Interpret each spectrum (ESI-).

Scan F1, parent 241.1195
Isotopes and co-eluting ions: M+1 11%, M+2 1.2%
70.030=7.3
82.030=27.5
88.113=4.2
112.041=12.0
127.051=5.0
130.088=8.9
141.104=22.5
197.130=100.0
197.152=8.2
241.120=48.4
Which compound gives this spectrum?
C11H17N2O4-; most likely C11H18N2O4 as [M-H]-. No structure assigned. Likely class: Carboxylic acids and derivatives. (p = 0.99). RT = 3.9 min CE 77.
Candidates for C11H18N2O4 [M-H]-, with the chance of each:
- Pyroglutamylleucine, CC(C)CC(NC(=O)C1CCC(=O)N1)C(=O)O: 0.41
- PyroglutamylIsoleucine, CCC(C)C(NC(=O)C1CCC(=O)N1)C(=O)O: 0.28
- 2-[(5-oxopyrrolidine-2-carbonyl)amino]hexanoic acid, CCCCC(NC(=O)C1CCC(=O)N1)C(=O)O: 0.05
- something else: 0.26

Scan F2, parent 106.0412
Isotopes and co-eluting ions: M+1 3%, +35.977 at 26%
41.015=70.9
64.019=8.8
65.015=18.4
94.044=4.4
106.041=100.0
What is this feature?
C5H4N3-; most likely C5H5N3 as [M-H]-. No structure assigned. (p = 0.90). RT = 3.9 min CE 77.
Candidates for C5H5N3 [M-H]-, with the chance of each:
- 5-ethynyl-1H-imidazol-2-amine, C#Cc1cnc(N)[nH]1: 0.11
- CC(CC#N)=NC#N (in silico): 0.04
- something else: 0.85

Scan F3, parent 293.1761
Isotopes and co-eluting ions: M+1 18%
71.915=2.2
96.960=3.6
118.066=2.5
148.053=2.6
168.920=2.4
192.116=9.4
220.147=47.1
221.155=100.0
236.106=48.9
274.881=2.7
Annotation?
The ion is best explained as C17H25O4-. RT = 3.7 min CE 77.

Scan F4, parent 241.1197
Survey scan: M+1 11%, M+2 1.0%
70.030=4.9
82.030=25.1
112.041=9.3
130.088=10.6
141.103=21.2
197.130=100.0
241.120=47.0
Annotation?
C11H17N2O4-; most likely C11H18N2O4 as [M-H]-. No structure assigned. Likely class: Carboxylic acids and derivatives. (p = 1.00). RT = 3.6 min CE 77.
Candidates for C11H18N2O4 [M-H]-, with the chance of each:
- Pyroglutamylleucine, CC(C)CC(NC(=O)C1CCC(=O)N1)C(=O)O: 0.41
- PyroglutamylIsoleucine, CCC(C)C(NC(=O)C1CCC(=O)N1)C(=O)O: 0.28
- 2-[(5-oxopyrrolidine-2-carbonyl)amino]hexanoic acid, CCCCC(NC(=O)C1CCC(=O)N1)C(=O)O: 0.05
- something else: 0.26

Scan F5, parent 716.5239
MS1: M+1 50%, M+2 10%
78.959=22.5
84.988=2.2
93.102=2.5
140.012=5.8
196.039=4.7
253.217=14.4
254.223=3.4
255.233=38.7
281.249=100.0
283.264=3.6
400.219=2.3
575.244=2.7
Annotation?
Head-group and chain ions give phosphatidylethanolamine: PE 16:0_18:1, C39H76NO8P, [M-H]-. RT = 3.6 min CE 77.

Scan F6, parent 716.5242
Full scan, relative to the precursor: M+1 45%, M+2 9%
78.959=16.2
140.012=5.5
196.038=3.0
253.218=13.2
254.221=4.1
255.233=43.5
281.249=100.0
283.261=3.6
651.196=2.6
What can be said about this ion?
Head-group and chain ions give phosphatidylethanolamine: PE 16:0_18:1, C39H76NO8P, [M-H]-. RT = 3.5 min CE 77.

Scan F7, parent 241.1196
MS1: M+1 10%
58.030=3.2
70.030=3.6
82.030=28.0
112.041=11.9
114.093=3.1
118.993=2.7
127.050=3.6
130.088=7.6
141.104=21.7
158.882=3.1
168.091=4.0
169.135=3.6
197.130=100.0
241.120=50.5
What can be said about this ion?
C11H17N2O4-; most likely C11H18N2O4 as [M-H]-. No structure assigned. Likely class: Carboxylic acids and derivatives. (p = 0.98). RT = 3.7 min CE 77.
Candidates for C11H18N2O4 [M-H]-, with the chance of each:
- Pyroglutamylleucine, CC(C)CC(NC(=O)C1CCC(=O)N1)C(=O)O: 0.41
- PyroglutamylIsoleucine, CCC(C)C(NC(=O)C1CCC(=O)N1)C(=O)O: 0.28
- 2-[(5-oxopyrrolidine-2-carbonyl)amino]hexanoic acid, CCCCC(NC(=O)C1CCC(=O)N1)C(=O)O: 0.05
- something else: 0.26

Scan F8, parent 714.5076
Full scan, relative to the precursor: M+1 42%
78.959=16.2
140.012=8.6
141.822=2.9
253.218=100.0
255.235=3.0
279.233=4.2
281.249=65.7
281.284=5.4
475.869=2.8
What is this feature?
Fragments are those of a phosphatidylethanolamine. Mass fits PE 16:1_18:1, C39H74NO8P, as [M-H]-. RT = 3.5 min CE 77.

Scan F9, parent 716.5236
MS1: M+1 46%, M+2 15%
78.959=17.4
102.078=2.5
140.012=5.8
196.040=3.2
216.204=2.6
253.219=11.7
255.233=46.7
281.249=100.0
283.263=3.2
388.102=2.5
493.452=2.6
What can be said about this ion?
PE 16:0_18:1, C39H76NO8P, [M-H]-; phosphatidylethanolamine by its class-specific fragments. RT = 3.8 min CE 77.

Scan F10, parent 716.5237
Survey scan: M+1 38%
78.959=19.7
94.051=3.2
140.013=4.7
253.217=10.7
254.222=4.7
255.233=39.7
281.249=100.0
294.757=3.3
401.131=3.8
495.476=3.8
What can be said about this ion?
[M-H]- of PE 16:0_18:1, C39H76NO8P (rule-based lipid annotation). RT = 3.9 min CE 77.

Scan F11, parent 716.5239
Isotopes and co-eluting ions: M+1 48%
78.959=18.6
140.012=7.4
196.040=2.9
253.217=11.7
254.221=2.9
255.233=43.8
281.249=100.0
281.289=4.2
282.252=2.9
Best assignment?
PE 16:0_18:1, C39H76NO8P, [M-H]-; phosphatidylethanolamine by its class-specific fragments. RT = 3.6 min CE 77.

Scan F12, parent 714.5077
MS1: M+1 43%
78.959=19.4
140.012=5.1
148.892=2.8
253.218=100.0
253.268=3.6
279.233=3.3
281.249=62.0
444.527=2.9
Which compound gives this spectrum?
Lipid: PE 16:1_18:1 (C39H74NO8P, [M-H]-). RT = 3.8 min CE 77.

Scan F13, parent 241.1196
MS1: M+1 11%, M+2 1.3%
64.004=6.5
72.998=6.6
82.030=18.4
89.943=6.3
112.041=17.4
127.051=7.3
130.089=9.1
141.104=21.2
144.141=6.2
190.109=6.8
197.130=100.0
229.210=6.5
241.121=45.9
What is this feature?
C11H17N2O4-; most likely C11H18N2O4 as [M-H]-. No structure assigned. Likely class: Carboxylic acids and derivatives. (p = 0.97). RT = 3.6 min CE 77.
Candidates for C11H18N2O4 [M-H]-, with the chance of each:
- Pyroglutamylleucine, CC(C)CC(NC(=O)C1CCC(=O)N1)C(=O)O: 0.41
- PyroglutamylIsoleucine, CCC(C)C(NC(=O)C1CCC(=O)N1)C(=O)O: 0.28
- 2-[(5-oxopyrrolidine-2-carbonyl)amino]hexanoic acid, CCCCC(NC(=O)C1CCC(=O)N1)C(=O)O: 0.05
- something else: 0.26

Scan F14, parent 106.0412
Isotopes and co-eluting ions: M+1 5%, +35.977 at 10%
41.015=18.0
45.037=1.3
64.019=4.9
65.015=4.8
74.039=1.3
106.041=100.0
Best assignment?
Composition C5H4N3-; not identified further. (p = 1.00). RT = 3.5 min CE 77.

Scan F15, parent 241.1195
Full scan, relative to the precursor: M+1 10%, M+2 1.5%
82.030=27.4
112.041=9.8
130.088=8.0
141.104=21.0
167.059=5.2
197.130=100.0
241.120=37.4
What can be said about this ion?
C11H17N2O4-; most likely C11H18N2O4 as [M-H]-. No structure assigned. Likely class: Carboxylic acids and derivatives. (p = 0.99). RT = 3.5 min CE 77.
Candidates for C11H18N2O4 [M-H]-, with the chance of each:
- Pyroglutamylleucine, CC(C)CC(NC(=O)C1CCC(=O)N1)C(=O)O: 0.41
- PyroglutamylIsoleucine, CCC(C)C(NC(=O)C1CCC(=O)N1)C(=O)O: 0.28
- 2-[(5-oxopyrrolidine-2-carbonyl)amino]hexanoic acid, CCCCC(NC(=O)C1CCC(=O)N1)C(=O)O: 0.05
- something else: 0.26

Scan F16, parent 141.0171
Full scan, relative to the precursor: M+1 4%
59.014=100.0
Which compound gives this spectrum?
Unassigned. RT = 3.7 min CE 77.

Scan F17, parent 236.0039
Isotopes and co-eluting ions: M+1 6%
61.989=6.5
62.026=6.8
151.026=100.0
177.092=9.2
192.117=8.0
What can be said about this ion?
Not annotated. RT = 3.7 min CE 77.

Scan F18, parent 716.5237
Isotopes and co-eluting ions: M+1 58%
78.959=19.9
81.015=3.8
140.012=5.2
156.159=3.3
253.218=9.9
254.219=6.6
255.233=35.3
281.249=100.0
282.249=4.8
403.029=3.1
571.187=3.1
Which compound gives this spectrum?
Fragments are those of a phosphatidylethanolamine. Mass fits PE 16:0_18:1, C39H76NO8P, as [M-H]-. Double-bond positions are not determined. RT = 3.9 min CE 77.

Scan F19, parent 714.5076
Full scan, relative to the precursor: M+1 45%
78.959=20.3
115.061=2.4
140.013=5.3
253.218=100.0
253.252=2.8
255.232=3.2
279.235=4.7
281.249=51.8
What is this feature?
[M-H]- of PE 16:1_18:1, C39H74NO8P (rule-based lipid annotation). RT = 3.6 min CE 77.

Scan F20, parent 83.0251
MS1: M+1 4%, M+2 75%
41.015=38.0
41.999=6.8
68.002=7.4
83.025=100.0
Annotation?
C3H3N2O-; most likely C3H4N2O as [M-H]-. No structure assigned. (p = 0.99). RT = 3.5 min CE 77.
Candidates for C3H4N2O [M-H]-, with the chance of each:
- N-cyanoacetamide, CC(=O)NC#N: 0.30
- something else: 0.70

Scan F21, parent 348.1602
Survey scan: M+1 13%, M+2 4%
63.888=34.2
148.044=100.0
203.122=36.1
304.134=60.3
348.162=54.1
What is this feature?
Composition C14H26N3O5S-; not identified further. (p = 0.95). RT = 3.9 min CE 77.
Candidates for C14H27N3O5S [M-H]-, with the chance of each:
- Val-Thr-Met, CSCCC(NC(=O)C(NC(=O)C(N)C(C)C)C(C)O)C(=O)O: 0.34
- Thr-Val-Met, CSCCC(NC(=O)C(NC(=O)C(N)C(C)O)C(C)C)C(=O)O: 0.16
- Thr-Met-Val, CSCCC(NC(=O)C(N)C(C)O)C(=O)NC(C(=O)O)C(C)C: 0.05
- Met-Thr-Val, CSCCC(N)C(=O)NC(C(=O)NC(C(=O)O)C(C)C)C(C)O: 0.04
- something else: 0.41

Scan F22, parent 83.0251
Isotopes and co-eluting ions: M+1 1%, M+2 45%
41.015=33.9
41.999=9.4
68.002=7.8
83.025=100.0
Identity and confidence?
C3H3N2O-; most likely C3H4N2O as [M-H]-. No structure assigned. (p = 0.99). RT = 3.5 min CE 77.
Candidates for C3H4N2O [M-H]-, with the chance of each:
- N-cyanoacetamide, CC(=O)NC#N: 0.30
- something else: 0.70

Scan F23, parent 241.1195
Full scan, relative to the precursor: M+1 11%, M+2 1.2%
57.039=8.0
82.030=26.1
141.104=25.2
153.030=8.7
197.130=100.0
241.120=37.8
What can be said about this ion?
C11H17N2O4-; most likely C11H18N2O4 as [M-H]-. No structure assigned. Likely class: Carboxylic acids and derivatives. (p = 0.99). RT = 3.5 min CE 77.
Candidates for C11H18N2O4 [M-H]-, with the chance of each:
- Pyroglutamylleucine, CC(C)CC(NC(=O)C1CCC(=O)N1)C(=O)O: 0.25
- PyroglutamylIsoleucine, CCC(C)C(NC(=O)C1CCC(=O)N1)C(=O)O: 0.08
- something else: 0.67

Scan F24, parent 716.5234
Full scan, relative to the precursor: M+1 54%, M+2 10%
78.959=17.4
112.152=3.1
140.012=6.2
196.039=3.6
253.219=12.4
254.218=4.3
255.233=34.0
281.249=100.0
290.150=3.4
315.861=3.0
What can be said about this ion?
Fragments are those of a phosphatidylethanolamine. Mass fits PE 16:0_18:1, C39H76NO8P, as [M-H]-. RT = 3.8 min CE 77.

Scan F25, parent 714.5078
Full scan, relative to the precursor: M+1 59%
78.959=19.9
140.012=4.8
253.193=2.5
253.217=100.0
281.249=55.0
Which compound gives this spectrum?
Head-group and chain ions give phosphatidylethanolamine: PE 16:1_18:1, C39H74NO8P, [M-H]-. RT = 3.9 min CE 77.

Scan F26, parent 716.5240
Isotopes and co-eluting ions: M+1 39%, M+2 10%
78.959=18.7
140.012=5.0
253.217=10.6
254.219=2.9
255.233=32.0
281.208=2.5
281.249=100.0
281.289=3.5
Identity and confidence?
Level 3: PE 16:0_18:1 | C39H76NO8P | [M-H]-. RT = 3.7 min CE 77.

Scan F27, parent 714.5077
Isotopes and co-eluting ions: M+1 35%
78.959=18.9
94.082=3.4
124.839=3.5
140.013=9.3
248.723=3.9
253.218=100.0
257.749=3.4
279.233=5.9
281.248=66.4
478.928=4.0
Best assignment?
Lipid: PE 16:1_18:1 (C39H74NO8P, [M-H]-). RT = 3.8 min CE 77.

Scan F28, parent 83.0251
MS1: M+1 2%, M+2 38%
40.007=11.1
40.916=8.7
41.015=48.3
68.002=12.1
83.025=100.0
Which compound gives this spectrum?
C3H3N2O-; most likely C3H4N2O as [M-H]-. No structure assigned. (p = 0.98). RT = 3.8 min CE 77.
Candidates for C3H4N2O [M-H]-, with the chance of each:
- N-cyanoacetamide, CC(=O)NC#N: 0.43
- something else: 0.57

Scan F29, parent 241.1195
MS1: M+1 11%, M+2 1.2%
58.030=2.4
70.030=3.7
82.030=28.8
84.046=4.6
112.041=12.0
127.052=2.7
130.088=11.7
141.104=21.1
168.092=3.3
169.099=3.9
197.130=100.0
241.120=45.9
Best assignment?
C11H17N2O4-; most likely C11H18N2O4 as [M-H]-. No structure assigned. Likely class: Carboxylic acids and derivatives. (p = 1.00). RT = 3.8 min CE 77.
Candidates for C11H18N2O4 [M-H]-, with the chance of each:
- Pyroglutamylleucine, CC(C)CC(NC(=O)C1CCC(=O)N1)C(=O)O: 0.41
- PyroglutamylIsoleucine, CCC(C)C(NC(=O)C1CCC(=O)N1)C(=O)O: 0.28
- 2-[(5-oxopyrrolidine-2-carbonyl)amino]hexanoic acid, CCCCC(NC(=O)C1CCC(=O)N1)C(=O)O: 0.05
- something else: 0.26

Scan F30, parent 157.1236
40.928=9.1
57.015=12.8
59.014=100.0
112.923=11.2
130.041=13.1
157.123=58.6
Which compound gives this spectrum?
C9H17O2-; most likely C9H18O2 as [M-H]-. No structure assigned. (p = 0.97). RT = 3.9 min CE 77.
Candidates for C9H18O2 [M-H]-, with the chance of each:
- 3,5,5-trimethyl-hexanoic acid, CC(CC(=O)O)CC(C)(C)C: 0.33
- Heptyl acetate, CCCCCCCOC(C)=O: 0.03
- something else: 0.64

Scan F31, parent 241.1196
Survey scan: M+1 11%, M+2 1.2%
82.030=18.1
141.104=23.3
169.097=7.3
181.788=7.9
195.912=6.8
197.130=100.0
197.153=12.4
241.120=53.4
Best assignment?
C11H17N2O4-; most likely C11H18N2O4 as [M-H]-. No structure assigned. (p = 0.94). RT = 3.9 min CE 77.
Candidates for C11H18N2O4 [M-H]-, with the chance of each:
- Pyroglutamylleucine, CC(C)CC(NC(=O)C1CCC(=O)N1)C(=O)O: 0.18
- PyroglutamylIsoleucine, CCC(C)C(NC(=O)C1CCC(=O)N1)C(=O)O: 0.10
- something else: 0.72

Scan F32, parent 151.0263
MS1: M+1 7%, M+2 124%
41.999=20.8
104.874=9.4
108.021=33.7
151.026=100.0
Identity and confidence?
Composition C5H3N4O2-; not identified further. (p = 1.00). RT = 3.5 min CE 77.

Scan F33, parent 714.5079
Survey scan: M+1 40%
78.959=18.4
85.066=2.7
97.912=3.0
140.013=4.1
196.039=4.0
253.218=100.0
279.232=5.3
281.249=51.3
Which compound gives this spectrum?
Head-group and chain ions give phosphatidylethanolamine: PE 16:1_18:1, C39H74NO8P, [M-H]-. RT = 3.7 min CE 77.

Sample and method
Organism: Escherichia coli
MS platform: Thermo Orbitrap Exploris 240
Strain: clinical isolate
Time: 0 h
Material: bacterial cell pellet
Dose: 4x MIC
Study: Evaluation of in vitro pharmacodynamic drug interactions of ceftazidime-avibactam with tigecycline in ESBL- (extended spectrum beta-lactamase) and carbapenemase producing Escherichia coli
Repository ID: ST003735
